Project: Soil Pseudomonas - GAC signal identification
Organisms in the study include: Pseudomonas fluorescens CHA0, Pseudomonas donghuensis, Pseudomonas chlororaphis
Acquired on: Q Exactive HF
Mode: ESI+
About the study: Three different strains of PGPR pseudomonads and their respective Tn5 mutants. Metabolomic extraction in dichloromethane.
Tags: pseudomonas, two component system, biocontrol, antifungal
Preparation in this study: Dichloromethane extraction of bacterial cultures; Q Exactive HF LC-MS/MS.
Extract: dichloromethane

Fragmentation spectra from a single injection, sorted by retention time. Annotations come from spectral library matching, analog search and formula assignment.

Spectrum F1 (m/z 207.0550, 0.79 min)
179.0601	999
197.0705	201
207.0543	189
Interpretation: phenazine-1-carboxylic acid, O=C(O)c1cccc2nc3ccccc3nc12; C13H8N2O2, [M+H-H2O]+. No standard was run. Estimated probability 0.96.
Peak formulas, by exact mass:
- 179.0601 C12H7N2+ (CO lost)
- 207.0543 C13H7N2O+ (precursor)
Candidates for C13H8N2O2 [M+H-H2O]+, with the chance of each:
- phenazine-1-carboxylic acid, O=C(O)c1cccc2nc3ccccc3nc12 (96%)
- not listed (4%)

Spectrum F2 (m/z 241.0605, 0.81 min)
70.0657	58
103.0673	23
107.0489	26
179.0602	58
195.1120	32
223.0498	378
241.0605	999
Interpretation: Ion C13H9N2O3+, likely [M+H]+ of C13H8N2O3; structure open. Estimated probability 0.92.
Peak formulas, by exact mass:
- 179.0602 C12H7N2+ (CH2O3 lost)
- 223.0498 C13H7N2O2+ (H2O lost)
- 241.0605 C13H9N2O3+ (precursor)
Candidates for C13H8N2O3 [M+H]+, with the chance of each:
- 11-oxopyrrolo[2,1-c][1,4]benzodiazepine-7-carboxylic acid, O=C(O)c1ccn2c(=O)c3ccccc3ncc12 (8%)
- 6-hydroxyphenazine-1-carboxylic acid, O=C(O)c1cccc2nc3c(O)cccc3nc12 (7%)
- 9-hydroxyphenazine-1-carboxylic acid, O=C(O)c1cccc2nc3cccc(O)c3nc12 (3%)
- not listed (82%)

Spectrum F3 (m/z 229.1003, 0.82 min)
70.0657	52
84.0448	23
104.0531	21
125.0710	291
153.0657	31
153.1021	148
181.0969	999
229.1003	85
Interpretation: The ion is C10H17N2O2S+. Estimated probability 1.00.
Peak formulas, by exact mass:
- 70.0657 C4H8N+
- 125.0710 C6H9N2O+
- 153.1021 C8H13N2O+ (C2H4OS lost)
- 181.0969 C9H13N2O2+ (CH4S lost)
- 229.1003 C10H17N2O2S+ (precursor)

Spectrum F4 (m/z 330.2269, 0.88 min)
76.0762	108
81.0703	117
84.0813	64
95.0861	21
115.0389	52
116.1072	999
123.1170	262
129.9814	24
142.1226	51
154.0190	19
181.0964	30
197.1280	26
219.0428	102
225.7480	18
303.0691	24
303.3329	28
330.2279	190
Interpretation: Ion C17H32NO5+, likely [M+H]+ of C17H31NO5; structure open. Estimated probability 0.96.
Peak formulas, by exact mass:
- 76.0762 C3H10NO+
- 81.0703 C6H9+
- 84.0813 C5H10N+
- 115.0389 C5H7O3+
- 116.1072 C6H14NO+
- 123.1170 C9H15+
- 142.1226 C8H16NO+
- 330.2279 C17H32NO5+ (precursor)
Candidates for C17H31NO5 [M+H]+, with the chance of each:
- COCCN1C(C)(C)CC(OC(=O)CCCC(=O)O)CC1(C)C (in silico) (9%)
- COCCN1C(C)(C)CC(OC(=O)CCC(=O)OC)CC1(C)C (in silico) (6%)
- not listed (85%)

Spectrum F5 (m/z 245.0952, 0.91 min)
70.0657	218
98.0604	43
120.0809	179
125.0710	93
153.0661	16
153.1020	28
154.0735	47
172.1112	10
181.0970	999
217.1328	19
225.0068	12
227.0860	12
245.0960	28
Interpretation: Ion C10H17N2O3S+, likely [M+H]+ of C10H16N2O3S; structure open. Likely class: Carboxylic acids and derivatives. Estimated probability 1.00.
Peak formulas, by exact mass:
- 70.0657 C4H8N+
- 98.0604 C5H8NO+
- 120.0809 C8H10N+
- 125.0710 C6H9N2O+
- 181.0970 C9H13N2O2+ (CH4OS lost)
- 245.0960 C10H17N2O3S+ (precursor)
Candidates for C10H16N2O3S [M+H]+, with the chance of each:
- Cyclo(L-Pro-OMet), C[S+]([O-])CCC1NC(=O)C2CCCN2C1=O (34%)
- not listed (66%)

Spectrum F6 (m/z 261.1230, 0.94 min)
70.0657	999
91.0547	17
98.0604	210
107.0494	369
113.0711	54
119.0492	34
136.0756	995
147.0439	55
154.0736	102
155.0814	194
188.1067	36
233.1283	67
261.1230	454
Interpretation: [M+H]+ of cyclo(tyrosyl-prolyl) (C14H16N2O3); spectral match. O=C1C(Cc2ccc(O)cc2)N=C(O)C2CCCN12. Compound class: Organic acids and derivatives > Carboxylic acids and derivatives.
Peak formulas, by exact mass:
- 70.0657 C4H8N+ pyrrolinium (proline/pyrrolidine immonium)
- 98.0604 C5H8NO+
- 107.0494 C7H7O+ hydroxybenzyl
- 113.0711 C5H9N2O+
- 119.0492 C8H7O+
- 136.0756 C8H10NO+ tyrosine immonium
- 147.0439 C9H7O2+
- 154.0736 C7H10N2O2+•
- 155.0814 C7H11N2O2+ (piece *C1N=C(O)C2CCCN2C1=O)
- 188.1067 C12H14NO+ (C2H3NO2 lost)
- 233.1283 C13H17N2O2+ (CO lost)
- 261.1230 C14H17N2O3+ (precursor)

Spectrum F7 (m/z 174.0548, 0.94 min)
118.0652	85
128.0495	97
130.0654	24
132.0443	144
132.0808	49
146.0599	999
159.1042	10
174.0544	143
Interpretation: The ion is C10H8NO2+. Estimated probability 1.00.
Peak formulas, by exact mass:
- 118.0652 C8H8N+ (C2O2 lost)
- 128.0495 C9H6N+ (CH2O2 lost)
- 132.0443 C8H6NO+ (C2H2O lost)
- 146.0599 C9H8NO+ (CO lost)
- 174.0544 C10H8NO2+ (precursor)

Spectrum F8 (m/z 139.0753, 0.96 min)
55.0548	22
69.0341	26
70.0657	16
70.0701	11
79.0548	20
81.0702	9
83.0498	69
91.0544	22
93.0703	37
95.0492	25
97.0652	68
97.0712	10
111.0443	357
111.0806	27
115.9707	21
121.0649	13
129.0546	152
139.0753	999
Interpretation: The ion is C8H11O2+. Estimated probability 1.00.
Peak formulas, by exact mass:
- 55.0548 C4H7+ (C4H4O2 lost)
- 69.0341 C4H5O+ (C4H6O lost)
- 79.0548 C6H7+ (C2H4O2 lost)
- 83.0498 C5H7O+ (C3H4O lost)
- 91.0544 C7H7+ (CH4O2 lost)
- 93.0703 C7H9+ (CH2O2 lost)
- 95.0492 C6H7O+ (C2H4O lost)
- 97.0652 C6H9O+ (C2H2O lost)
- 111.0443 C6H7O2+ (C2H4 lost)
- 111.0806 C7H11O+ (CO lost)
- 139.0753 C8H11O2+ (precursor)

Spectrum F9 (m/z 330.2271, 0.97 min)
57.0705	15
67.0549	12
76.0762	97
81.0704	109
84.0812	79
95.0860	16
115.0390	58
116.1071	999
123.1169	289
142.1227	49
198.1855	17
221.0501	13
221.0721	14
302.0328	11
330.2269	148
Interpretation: Ion C17H32NO5+, likely [M+H]+ of C17H31NO5; structure open. Likely class: Fatty Acyls. Estimated probability 0.97.
Peak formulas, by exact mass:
- 76.0762 C3H10NO+
- 81.0704 C6H9+
- 84.0812 C5H10N+
- 115.0390 C5H7O3+
- 116.1071 C6H14NO+
- 123.1169 C9H15+
- 142.1227 C8H16NO+
- 330.2269 C17H32NO5+ (precursor)
Candidates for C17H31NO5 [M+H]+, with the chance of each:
- COCCN1C(C)(C)CC(OC(=O)CCCC(=O)O)CC1(C)C (in silico) (9%)
- COCCN1C(C)(C)CC(OC(=O)CCC(=O)OC)CC1(C)C (in silico) (6%)
- not listed (85%)

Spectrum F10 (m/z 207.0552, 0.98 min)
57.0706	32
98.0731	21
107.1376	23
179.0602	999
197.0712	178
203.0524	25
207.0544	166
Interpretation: phenazine-1-carboxylic acid, O=C(O)c1cccc2nc3ccccc3nc12; C13H8N2O2, [M+H-H2O]+. No standard was run. Estimated probability 0.96.
Peak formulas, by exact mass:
- 179.0602 C12H7N2+ (CO lost)
- 207.0544 C13H7N2O+ (precursor)
Candidates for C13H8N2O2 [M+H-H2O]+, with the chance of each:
- phenazine-1-carboxylic acid, O=C(O)c1cccc2nc3ccccc3nc12 (96%)
- not listed (4%)

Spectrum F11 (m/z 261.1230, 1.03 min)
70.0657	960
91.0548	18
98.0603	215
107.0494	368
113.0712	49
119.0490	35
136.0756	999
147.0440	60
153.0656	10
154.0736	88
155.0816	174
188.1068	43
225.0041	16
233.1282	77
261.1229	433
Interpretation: cyclo(tyrosyl-prolyl), C14H16N2O3, [M+H]+, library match (level 2). SMILES O=C1C(Cc2ccc(O)cc2)N=C(O)C2CCCN12. (Organic acids and derivatives / Carboxylic acids and derivatives).
Peak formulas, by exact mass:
- 70.0657 C4H8N+ pyrrolinium (proline/pyrrolidine immonium)
- 98.0603 C5H8NO+
- 107.0494 C7H7O+ hydroxybenzyl
- 113.0712 C5H9N2O+
- 119.0490 C8H7O+
- 136.0756 C8H10NO+ tyrosine immonium
- 147.0440 C9H7O2+
- 155.0816 C7H11N2O2+ (piece *C1N=C(O)C2CCCN2C1=O)
- 188.1068 C12H14NO+ (C2H3NO2 lost)
- 233.1282 C13H17N2O2+ (CO lost)
- 261.1229 C14H17N2O3+ (precursor)

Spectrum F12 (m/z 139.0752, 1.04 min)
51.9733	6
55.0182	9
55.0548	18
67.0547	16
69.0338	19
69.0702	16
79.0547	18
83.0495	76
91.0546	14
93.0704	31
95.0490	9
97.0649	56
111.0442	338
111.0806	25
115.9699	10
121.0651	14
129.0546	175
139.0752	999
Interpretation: The ion is C8H11O2+. Estimated probability 1.00.
Peak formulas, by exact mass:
- 55.0548 C4H7+ (C4H4O2 lost)
- 67.0547 C5H7+ (C3H4O2 lost)
- 69.0338 C4H5O+ (C4H6O lost)
- 69.0702 C5H9+ (C3H2O2 lost)
- 79.0547 C6H7+ (C2H4O2 lost)
- 83.0495 C5H7O+ (C3H4O lost)
- 91.0546 C7H7+ (CH4O2 lost)
- 93.0704 C7H9+ (CH2O2 lost)
- 97.0649 C6H9O+ (C2H2O lost)
- 111.0442 C6H7O2+ (C2H4 lost)
- 111.0806 C7H11O+ (CO lost)
- 139.0752 C8H11O2+ (precursor)
